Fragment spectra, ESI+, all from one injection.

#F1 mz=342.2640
107.0861:100[C8H11+] 203.1279:90[C10H19O4+] 125.0964:76[C8H13O+] 97.1018:72[C7H13+] 55.0552:64[C4H7+] 60.0453:52 88.0763:45 81.0707:44[C6H9+] 79.0550:42[C6H7+] 275.1992:36
Annotation?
The ion is C19H36NO4+. CE 27.5.

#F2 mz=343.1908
261.1125:100[C15H17O4+] 215.1069:51[C14H15O2+] 343.1902:50[C21H27O4+ precursor] 325.1799:46[C21H25O3+] 227.1066:39[C15H15O2+] 287.1276:39 241.1226:33[C16H17O2+] 297.1852:28[C20H25O2+] 243.1018:25[C15H15O3+] 147.0443:23[C9H7O2+]
What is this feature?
The ion is C21H27O4+. CE 27.5.

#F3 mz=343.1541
83.0499:100[C5H7O+] 55.0552:64[C4H7+] 245.0809:10[C14H13O4+] 217.0864:9[C13H13O3+] 189.0912:5[C12H13O2+] 105.0702:5[C8H9+] 161.0966:5[C11H13O+] 325.1437:4[C20H21O4+] 143.0858:4[C11H11+] 91.0549:4[C7H7+]
What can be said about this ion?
The ion is C20H23O5+. CE 27.5.

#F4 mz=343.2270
95.0862:100[C7H11+] 145.1015:95[C11H13+] 105.0704:94[C8H9+] 93.0705:88[C7H9+] 343.2274:86[C22H31O3+ precursor] 163.1121:81[C11H15O+] 95.0498:66[C6H7O+] 107.0860:62[C8H11+] 151.0755:49[C9H11O2+] 81.0707:42[C6H9+]
What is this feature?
The ion is C22H31O3+. CE 27.5.

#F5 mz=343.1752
193.1226:100[C12H17O2+] 119.0859:82[C9H11+] 147.1169:74[C11H15+] 165.1276:63[C11H17O+] 175.1119:60[C12H15O+] 91.0548:47[C7H7+] 105.0703:47[C8H9+] 93.0705:27[C7H9+] 135.0806:26[C9H11O+] 137.0962:24[C9H13O+]
What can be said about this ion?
The ion is C17H27O7+. CE 27.5.

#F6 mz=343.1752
193.1226:100[C12H17O2+] 119.0859:82[C9H11+] 147.1169:74[C11H15+] 165.1276:63[C11H17O+] 175.1119:60[C12H15O+] 91.0548:47[C7H7+] 105.0703:47[C8H9+] 93.0705:27[C7H9+] 135.0806:26[C9H11O+] 137.0962:24[C9H13O+]
Identity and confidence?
The ion is C17H27O7+. CE 27.5.

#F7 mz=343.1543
83.0499:100[C5H7O+] 55.0552:89[C4H7+] 197.0963:69[C14H13O+] 343.1544:59[C20H23O5+ precursor] 243.1020:52[C15H15O3+] 169.1015:43[C13H13+] 154.0779:27[C12H10+•] 182.0729:18[C13H10O+•] 199.1120:15[C14H15O+] 141.0702:14[C11H9+]
What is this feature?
The ion is C20H23O5+. CE 27.5.

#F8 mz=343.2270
105.0705:100[C8H9+] 93.0705:97[C7H9+] 283.2055:96 343.2273:90[C22H31O3+ precursor] 131.0859:82[C10H11+] 91.0549:82[C7H7+] 107.0862:78[C8H11+] 81.0707:75[C6H9+] 79.0551:63[C6H7+] 95.0861:63[C7H11+]
Which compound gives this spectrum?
The ion is C22H31O3+. CE 27.5.

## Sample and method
Source given for the study: Helianthus annuus
Acquired on: Q Exactive
Dataset: Reference metabolome of Helianthus annuus, several tissues, redundant spectra removed
